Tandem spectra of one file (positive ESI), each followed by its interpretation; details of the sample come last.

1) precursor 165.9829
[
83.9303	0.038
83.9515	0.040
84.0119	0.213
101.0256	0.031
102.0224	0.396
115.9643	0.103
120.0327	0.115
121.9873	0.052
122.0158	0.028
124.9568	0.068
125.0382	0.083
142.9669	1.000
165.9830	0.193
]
Not annotated. Observed at 825 s.

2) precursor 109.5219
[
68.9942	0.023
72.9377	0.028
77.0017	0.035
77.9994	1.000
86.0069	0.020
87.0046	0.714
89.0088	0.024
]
Unknown. Observed at 850 s.

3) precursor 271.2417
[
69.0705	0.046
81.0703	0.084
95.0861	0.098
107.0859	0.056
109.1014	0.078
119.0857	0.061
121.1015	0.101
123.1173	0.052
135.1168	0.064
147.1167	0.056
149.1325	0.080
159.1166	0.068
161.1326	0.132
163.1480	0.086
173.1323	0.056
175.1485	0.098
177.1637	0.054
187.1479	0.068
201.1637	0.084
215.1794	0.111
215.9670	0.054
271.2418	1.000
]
Ion formula C20H31+; adduct and structure open. Observed at 828 s.
Fragment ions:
- 69.0705 C5H9+
- 81.0703 C6H9+ loss of C14H22
- 95.0861 C7H11+ loss of C13H20
- 107.0859 C8H11+ loss of C12H20
- 109.1014 C8H13+ loss of C12H18
- 119.0857 C9H11+ loss of C11H20
- 121.1015 C9H13+ loss of C11H18
- 123.1173 C9H15+ loss of C11H16
- 135.1168 C10H15+ loss of C10H16
- 147.1167 C11H15+ loss of C9H16
- 149.1325 C11H17+ loss of C9H14
- 159.1166 C12H15+ loss of C8H16
- 161.1326 C12H17+ loss of C8H14
- 163.1480 C12H19+ loss of C8H12
- 173.1323 C13H17+ loss of C7H14
- 175.1485 C13H19+ loss of C7H12
- 177.1637 C13H21+ loss of C7H10
- 187.1479 C14H19+ loss of C6H12
- 201.1637 C15H21+ loss of C5H10
- 215.1794 C16H23+ loss of C4H8
- 271.2418 C20H31+ (precursor)

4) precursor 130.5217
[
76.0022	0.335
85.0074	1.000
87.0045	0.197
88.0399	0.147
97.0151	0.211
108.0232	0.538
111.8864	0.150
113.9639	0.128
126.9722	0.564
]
Unknown. Observed at 821 s.

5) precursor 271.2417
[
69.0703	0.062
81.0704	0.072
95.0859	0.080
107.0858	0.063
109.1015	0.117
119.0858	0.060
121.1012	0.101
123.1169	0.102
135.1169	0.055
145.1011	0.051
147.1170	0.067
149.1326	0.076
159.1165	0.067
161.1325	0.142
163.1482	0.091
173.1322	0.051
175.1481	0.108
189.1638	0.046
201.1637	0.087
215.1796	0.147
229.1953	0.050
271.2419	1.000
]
Ion formula C20H31+; adduct and structure open. Observed at 839 s.
Fragment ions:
- 69.0703 C5H9+
- 81.0704 C6H9+ loss of C14H22
- 95.0859 C7H11+ loss of C13H20
- 107.0858 C8H11+ loss of C12H20
- 109.1015 C8H13+ loss of C12H18
- 119.0858 C9H11+ loss of C11H20
- 121.1012 C9H13+ loss of C11H18
- 123.1169 C9H15+ loss of C11H16
- 135.1169 C10H15+ loss of C10H16
- 145.1011 C11H13+ loss of C9H18
- 147.1170 C11H15+ loss of C9H16
- 149.1326 C11H17+ loss of C9H14
- 159.1165 C12H15+ loss of C8H16
- 161.1325 C12H17+ loss of C8H14
- 163.1482 C12H19+ loss of C8H12
- 173.1322 C13H17+ loss of C7H14
- 175.1481 C13H19+ loss of C7H12
- 189.1638 C14H21+ loss of C6H10
- 201.1637 C15H21+ loss of C5H10
- 215.1796 C16H23+ loss of C4H8
- 229.1953 C17H25+ loss of C3H6
- 271.2419 C20H31+ (precursor)

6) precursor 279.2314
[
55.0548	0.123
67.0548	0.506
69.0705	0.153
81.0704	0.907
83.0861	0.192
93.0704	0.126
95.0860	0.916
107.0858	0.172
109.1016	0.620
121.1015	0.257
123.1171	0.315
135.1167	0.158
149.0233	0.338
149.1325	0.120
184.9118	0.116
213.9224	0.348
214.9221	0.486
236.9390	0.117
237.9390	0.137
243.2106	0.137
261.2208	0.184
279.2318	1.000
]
Ion formula C18H31O2+; adduct and structure open. Observed at 834 s.
Fragment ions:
- 55.0548 C4H7+
- 67.0548 C5H7+
- 69.0705 C5H9+
- 81.0704 C6H9+ loss of C12H22O2
- 83.0861 C6H11+ loss of C12H20O2
- 93.0704 C7H9+ loss of C11H22O2
- 95.0860 C7H11+ loss of C11H20O2
- 107.0858 C8H11+ loss of C10H20O2
- 109.1016 C8H13+ loss of C10H18O2
- 121.1015 C9H13+ loss of C9H18O2
- 123.1171 C9H15+ loss of C9H16O2
- 135.1167 C10H15+ loss of C8H16O2
- 149.1325 C11H17+ loss of C7H14O2
- 243.2106 C18H27+ loss of 2 H2O
- 279.2318 C18H31O2+ (precursor)

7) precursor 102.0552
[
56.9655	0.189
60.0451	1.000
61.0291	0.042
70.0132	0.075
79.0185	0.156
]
Ion formula C4H8NO2+; adduct and structure open. Likely class: Carboxylic acids and derivatives. Observed at 828 s.
Fragment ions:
- 60.0451 C2H6NO+ loss of C2H2O
- 61.0291 C2H5O2+ loss of C2H3N

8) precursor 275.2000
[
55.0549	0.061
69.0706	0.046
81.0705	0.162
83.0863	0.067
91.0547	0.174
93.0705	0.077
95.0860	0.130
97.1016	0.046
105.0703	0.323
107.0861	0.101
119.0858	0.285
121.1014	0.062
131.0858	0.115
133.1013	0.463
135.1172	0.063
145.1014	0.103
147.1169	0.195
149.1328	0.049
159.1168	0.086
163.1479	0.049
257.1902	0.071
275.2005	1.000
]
Ion formula C18H27O2+; adduct and structure open. Observed at 850 s.
Fragment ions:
- 55.0549 C4H7+
- 69.0706 C5H9+
- 81.0705 C6H9+ loss of C12H18O2
- 83.0863 C6H11+ loss of C12H16O2
- 91.0547 C7H7+ loss of C11H20O2
- 93.0705 C7H9+ loss of C11H18O2
- 95.0860 C7H11+ loss of C11H16O2
- 97.1016 C7H13+ loss of C11H14O2
- 105.0703 C8H9+ loss of C10H18O2
- 107.0861 C8H11+ loss of C10H16O2
- 119.0858 C9H11+ loss of C9H16O2
- 121.1014 C9H13+ loss of C9H14O2
- 131.0858 C10H11+ loss of C8H16O2
- 133.1013 C10H13+ loss of C8H14O2
- 135.1172 C10H15+ loss of C8H12O2
- 145.1014 C11H13+ loss of C7H14O2
- 147.1169 C11H15+ loss of C7H12O2
- 149.1328 C11H17+ loss of C7H10O2
- 159.1168 C12H15+ loss of C6H12O2
- 163.1479 C12H19+ loss of C6H8O2
- 257.1902 C18H25O+ loss of H2O
- 275.2005 C18H27O2+ (precursor)

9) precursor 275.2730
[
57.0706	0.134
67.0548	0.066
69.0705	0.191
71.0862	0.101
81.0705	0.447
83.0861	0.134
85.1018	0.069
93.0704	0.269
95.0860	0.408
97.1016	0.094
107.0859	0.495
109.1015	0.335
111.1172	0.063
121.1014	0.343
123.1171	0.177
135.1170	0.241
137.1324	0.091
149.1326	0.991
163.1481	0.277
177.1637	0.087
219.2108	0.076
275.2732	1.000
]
Ion formula C20H35+; adduct and structure open. Observed at 853 s.
Fragment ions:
- 57.0706 C4H9+
- 67.0548 C5H7+
- 69.0705 C5H9+
- 71.0862 C5H11+
- 81.0705 C6H9+ loss of C14H26
- 83.0861 C6H11+ loss of C14H24
- 85.1018 C6H13+ loss of C14H22
- 93.0704 C7H9+ loss of C13H26
- 95.0860 C7H11+ loss of C13H24
- 97.1016 C7H13+ loss of C13H22
- 107.0859 C8H11+ loss of C12H24
- 109.1015 C8H13+ loss of C12H22
- 111.1172 C8H15+ loss of C12H20
- 121.1014 C9H13+ loss of C11H22
- 123.1171 C9H15+ loss of C11H20
- 135.1170 C10H15+ loss of C10H20
- 137.1324 C10H17+ loss of C10H18
- 149.1326 C11H17+ loss of C9H18
- 163.1481 C12H19+ loss of C8H16
- 177.1637 C13H21+ loss of C7H14
- 219.2108 C16H27+ loss of C4H8
- 275.2732 C20H35+ (precursor)

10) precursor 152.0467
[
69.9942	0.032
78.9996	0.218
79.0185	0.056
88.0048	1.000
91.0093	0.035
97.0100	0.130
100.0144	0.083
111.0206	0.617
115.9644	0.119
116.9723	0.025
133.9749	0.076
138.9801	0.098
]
Unassigned. Observed at 846 s.

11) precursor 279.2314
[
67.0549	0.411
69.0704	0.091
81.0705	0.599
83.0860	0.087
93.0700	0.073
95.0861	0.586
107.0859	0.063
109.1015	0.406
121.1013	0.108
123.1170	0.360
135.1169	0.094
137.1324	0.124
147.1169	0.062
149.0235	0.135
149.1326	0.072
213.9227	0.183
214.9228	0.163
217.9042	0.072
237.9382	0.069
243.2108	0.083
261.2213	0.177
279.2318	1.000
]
Ion formula C18H31O2+; adduct and structure open. Likely class: Fatty Acyls. Observed at 845 s.
Fragment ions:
- 67.0549 C5H7+
- 69.0704 C5H9+
- 81.0705 C6H9+ loss of C12H22O2
- 83.0860 C6H11+ loss of C12H20O2
- 93.0700 C7H9+ loss of C11H22O2
- 95.0861 C7H11+ loss of C11H20O2
- 107.0859 C8H11+ loss of C10H20O2
- 109.1015 C8H13+ loss of C10H18O2
- 121.1013 C9H13+ loss of C9H18O2
- 123.1170 C9H15+ loss of C9H16O2
- 135.1169 C10H15+ loss of C8H16O2
- 137.1324 C10H17+ loss of C8H14O2
- 147.1169 C11H15+ loss of C7H16O2
- 149.1326 C11H17+ loss of C7H14O2
- 243.2108 C18H27+ loss of 2 H2O
- 261.2213 C18H29O+ loss of H2O
- 279.2318 C18H31O2+ (precursor)

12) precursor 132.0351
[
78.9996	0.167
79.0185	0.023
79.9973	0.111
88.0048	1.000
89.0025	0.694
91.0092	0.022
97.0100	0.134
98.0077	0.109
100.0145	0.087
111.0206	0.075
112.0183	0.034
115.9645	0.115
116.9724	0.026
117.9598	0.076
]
No annotation. Observed at 826 s.

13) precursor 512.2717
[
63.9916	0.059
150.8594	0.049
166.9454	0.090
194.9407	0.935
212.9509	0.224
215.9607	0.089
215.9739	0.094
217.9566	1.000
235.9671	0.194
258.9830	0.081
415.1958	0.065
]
Unassigned. Observed at 844 s.

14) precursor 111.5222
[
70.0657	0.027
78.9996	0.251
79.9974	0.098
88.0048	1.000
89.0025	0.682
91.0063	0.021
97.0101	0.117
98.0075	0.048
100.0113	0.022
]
No annotation. Observed at 829 s.

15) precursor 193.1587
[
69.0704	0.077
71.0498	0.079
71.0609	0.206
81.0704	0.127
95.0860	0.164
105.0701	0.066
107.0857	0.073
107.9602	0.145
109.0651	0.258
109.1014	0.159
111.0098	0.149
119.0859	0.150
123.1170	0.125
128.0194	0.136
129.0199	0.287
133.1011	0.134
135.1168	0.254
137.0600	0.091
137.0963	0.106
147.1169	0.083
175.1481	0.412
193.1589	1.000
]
Ion formula C13H21O+; adduct and structure open. Observed at 859 s.
Fragment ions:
- 69.0704 C5H9+ loss of C8H12O
- 71.0498 C4H7O+ loss of C9H14
- 81.0704 C6H9+ loss of C7H12O
- 95.0860 C7H11+ loss of C6H10O
- 105.0701 C8H9+ loss of C5H12O
- 107.0857 C8H11+ loss of C5H10O
- 109.0651 C7H9O+ loss of C6H12
- 109.1014 C8H13+ loss of C5H8O
- 119.0859 C9H11+ loss of C4H10O
- 123.1170 C9H15+ loss of C4H6O
- 133.1011 C10H13+ loss of C3H8O
- 135.1168 C10H15+ loss of C3H6O
- 137.0963 C9H13O+ loss of C4H8
- 147.1169 C11H15+ loss of C2H6O
- 175.1481 C13H19+ loss of H2O
- 193.1589 C13H21O+ (precursor)
Structure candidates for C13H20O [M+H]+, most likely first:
- 0.25 Ionone, CC(=O)C=CC1C(C)=CCCC1(C)C
- 0.18 beta-ionone, CC(=O)C=CC1=C(C)CCCC1(C)C
- 0.12 gamma-ionone, C=C1CCCC(C)(C)C1C=CC(C)=O
- 0.07 CC(=O)CCC1=C(C)C=CCC1(C)C
- 0.38 not listed

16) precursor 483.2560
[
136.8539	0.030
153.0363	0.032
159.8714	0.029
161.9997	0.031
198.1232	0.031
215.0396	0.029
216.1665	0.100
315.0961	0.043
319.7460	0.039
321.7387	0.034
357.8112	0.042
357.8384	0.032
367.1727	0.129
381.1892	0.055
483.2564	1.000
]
Unassigned. Observed at 854 s.

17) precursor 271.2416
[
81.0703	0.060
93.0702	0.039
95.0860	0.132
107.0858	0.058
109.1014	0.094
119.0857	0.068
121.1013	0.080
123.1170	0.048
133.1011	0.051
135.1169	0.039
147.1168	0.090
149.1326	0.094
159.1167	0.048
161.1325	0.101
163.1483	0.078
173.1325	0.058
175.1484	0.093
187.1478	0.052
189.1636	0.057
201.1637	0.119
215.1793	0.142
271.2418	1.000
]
Ion formula C20H31+; adduct and structure open. Observed at 850 s.
Fragment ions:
- 81.0703 C6H9+ loss of C14H22
- 93.0702 C7H9+ loss of C13H22
- 95.0860 C7H11+ loss of C13H20
- 107.0858 C8H11+ loss of C12H20
- 109.1014 C8H13+ loss of C12H18
- 119.0857 C9H11+ loss of C11H20
- 121.1013 C9H13+ loss of C11H18
- 123.1170 C9H15+ loss of C11H16
- 133.1011 C10H13+ loss of C10H18
- 135.1169 C10H15+ loss of C10H16
- 147.1168 C11H15+ loss of C9H16
- 149.1326 C11H17+ loss of C9H14
- 159.1167 C12H15+ loss of C8H16
- 161.1325 C12H17+ loss of C8H14
- 163.1483 C12H19+ loss of C8H12
- 173.1325 C13H17+ loss of C7H14
- 175.1484 C13H19+ loss of C7H12
- 187.1478 C14H19+ loss of C6H12
- 189.1636 C14H21+ loss of C6H10
- 201.1637 C15H21+ loss of C5H10
- 215.1793 C16H23+ loss of C4H8
- 271.2418 C20H31+ (precursor)

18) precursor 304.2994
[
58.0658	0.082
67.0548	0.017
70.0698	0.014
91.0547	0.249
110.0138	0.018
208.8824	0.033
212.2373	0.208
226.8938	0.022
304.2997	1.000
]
[M]+ of C21H38N: Benzododecinium, CCCCCCCCCCCC[N+](C)(C)Cc1ccccc1, or an isomer much like it. Observed at 829 s.
Fragment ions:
- 58.0658 C3H8N+
- 67.0548 C5H7+
- 91.0547 C7H7+
- 212.2373 C14H30N+ loss of C7H8
- 304.2997 C21H38N+ (precursor)
Structure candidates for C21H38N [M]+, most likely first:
- 0.95 Benzododecinium, CCCCCCCCCCCC[N+](C)(C)Cc1ccccc1
- 0.05 not listed

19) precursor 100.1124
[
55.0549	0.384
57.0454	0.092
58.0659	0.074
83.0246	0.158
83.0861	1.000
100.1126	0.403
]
Ion formula C6H14N+; adduct and structure open. Observed at 853 s.
Fragment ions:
- 55.0549 C4H7+ loss of C2H7N
- 58.0659 C3H8N+ loss of C3H6
- 83.0861 C6H11+ loss of NH3
- 100.1126 C6H14N+ (precursor)

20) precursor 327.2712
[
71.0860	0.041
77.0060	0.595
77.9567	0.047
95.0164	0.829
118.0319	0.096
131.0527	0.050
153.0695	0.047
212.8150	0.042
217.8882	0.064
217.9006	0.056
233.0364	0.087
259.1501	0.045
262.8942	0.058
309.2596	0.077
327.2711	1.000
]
No annotation. Observed at 848 s.

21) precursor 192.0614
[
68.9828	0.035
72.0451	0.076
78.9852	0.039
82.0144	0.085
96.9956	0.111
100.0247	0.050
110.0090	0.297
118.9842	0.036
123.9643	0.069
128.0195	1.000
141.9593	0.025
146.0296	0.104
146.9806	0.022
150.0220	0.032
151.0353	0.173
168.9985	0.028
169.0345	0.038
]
No confident match or formula. Observed at 838 s.

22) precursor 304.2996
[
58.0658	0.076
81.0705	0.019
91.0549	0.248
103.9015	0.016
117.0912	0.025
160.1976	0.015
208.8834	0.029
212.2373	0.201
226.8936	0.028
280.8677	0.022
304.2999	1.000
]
[M]+ of C21H38N: Benzododecinium, CCCCCCCCCCCC[N+](C)(C)Cc1ccccc1, or an isomer much like it. Likely class: Benzene and substituted derivatives. Observed at 840 s.
Fragment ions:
- 58.0658 C3H8N+
- 81.0705 C6H9+
- 91.0549 C7H7+
- 212.2373 C14H30N+ loss of C7H8
- 304.2999 C21H38N+ (precursor)
Structure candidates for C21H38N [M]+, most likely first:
- 0.94 Benzododecinium, CCCCCCCCCCCC[N+](C)(C)Cc1ccccc1
- 0.06 not listed

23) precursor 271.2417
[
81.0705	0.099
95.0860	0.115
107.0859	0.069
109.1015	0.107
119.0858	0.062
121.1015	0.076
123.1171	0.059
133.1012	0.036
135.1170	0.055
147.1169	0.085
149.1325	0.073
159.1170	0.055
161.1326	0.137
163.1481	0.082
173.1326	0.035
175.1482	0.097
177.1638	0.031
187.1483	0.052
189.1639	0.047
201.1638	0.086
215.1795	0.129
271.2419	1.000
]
Ion formula C20H31+; adduct and structure open. Observed at 861 s.
Fragment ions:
- 81.0705 C6H9+ loss of C14H22
- 95.0860 C7H11+ loss of C13H20
- 107.0859 C8H11+ loss of C12H20
- 109.1015 C8H13+ loss of C12H18
- 119.0858 C9H11+ loss of C11H20
- 121.1015 C9H13+ loss of C11H18
- 123.1171 C9H15+ loss of C11H16
- 133.1012 C10H13+ loss of C10H18
- 135.1170 C10H15+ loss of C10H16
- 147.1169 C11H15+ loss of C9H16
- 149.1325 C11H17+ loss of C9H14
- 159.1170 C12H15+ loss of C8H16
- 161.1326 C12H17+ loss of C8H14
- 163.1481 C12H19+ loss of C8H12
- 173.1326 C13H17+ loss of C7H14
- 175.1482 C13H19+ loss of C7H12
- 177.1638 C13H21+ loss of C7H10
- 187.1483 C14H19+ loss of C6H12
- 189.1639 C14H21+ loss of C6H10
- 201.1638 C15H21+ loss of C5H10
- 215.1795 C16H23+ loss of C4H8
- 271.2419 C20H31+ (precursor)

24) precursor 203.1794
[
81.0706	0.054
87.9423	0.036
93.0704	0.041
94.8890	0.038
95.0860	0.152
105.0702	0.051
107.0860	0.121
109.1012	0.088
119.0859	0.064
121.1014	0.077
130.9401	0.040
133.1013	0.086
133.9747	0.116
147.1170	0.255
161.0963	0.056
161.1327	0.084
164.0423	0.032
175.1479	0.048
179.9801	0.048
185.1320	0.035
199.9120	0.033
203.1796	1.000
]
Ion formula C15H23+; adduct and structure open. Observed at 845 s.
Fragment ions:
- 81.0706 C6H9+ loss of C9H14
- 93.0704 C7H9+ loss of C8H14
- 95.0860 C7H11+ loss of C8H12
- 105.0702 C8H9+ loss of C7H14
- 107.0860 C8H11+ loss of C7H12
- 109.1012 C8H13+ loss of C7H10
- 119.0859 C9H11+ loss of C6H12
- 121.1014 C9H13+ loss of C6H10
- 133.1013 C10H13+ loss of C5H10
- 147.1170 C11H15+ loss of C4H8
- 161.1327 C12H17+ loss of C3H6
- 175.1479 C13H19+ loss of C2H4
- 203.1796 C15H23+ (precursor)

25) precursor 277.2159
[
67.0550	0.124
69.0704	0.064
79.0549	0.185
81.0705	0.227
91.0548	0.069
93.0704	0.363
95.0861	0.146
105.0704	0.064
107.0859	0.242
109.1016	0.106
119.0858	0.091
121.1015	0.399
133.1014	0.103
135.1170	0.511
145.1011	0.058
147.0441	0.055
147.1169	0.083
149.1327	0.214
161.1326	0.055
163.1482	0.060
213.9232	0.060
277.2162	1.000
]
Ion formula C18H29O2+; adduct and structure open. Observed at 822 s.
Fragment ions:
- 67.0550 C5H7+
- 69.0704 C5H9+
- 79.0549 C6H7+ loss of C12H22O2
- 81.0705 C6H9+ loss of C12H20O2
- 91.0548 C7H7+ loss of C11H22O2
- 93.0704 C7H9+ loss of C11H20O2
- 95.0861 C7H11+ loss of C11H18O2
- 105.0704 C8H9+ loss of C10H20O2
- 107.0859 C8H11+ loss of C10H18O2
- 109.1016 C8H13+ loss of C10H16O2
- 119.0858 C9H11+ loss of C9H18O2
- 121.1015 C9H13+ loss of C9H16O2
- 133.1014 C10H13+ loss of C8H16O2
- 135.1170 C10H15+ loss of C8H14O2
- 145.1011 C11H13+ loss of C7H16O2
- 147.1169 C11H15+ loss of C7H14O2
- 149.1327 C11H17+ loss of C7H12O2
- 161.1326 C12H17+ loss of C6H12O2
- 163.1482 C12H19+ loss of C6H10O2
- 277.2162 C18H29O2+ (precursor)

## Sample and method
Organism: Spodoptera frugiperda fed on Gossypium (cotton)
Acquired on: Q Exactive
Preparation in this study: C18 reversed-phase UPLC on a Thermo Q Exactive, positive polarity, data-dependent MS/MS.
Material: larval faeces
Method: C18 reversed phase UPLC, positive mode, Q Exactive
Title: Massive Cotton pos gutcontent faeces
Accession: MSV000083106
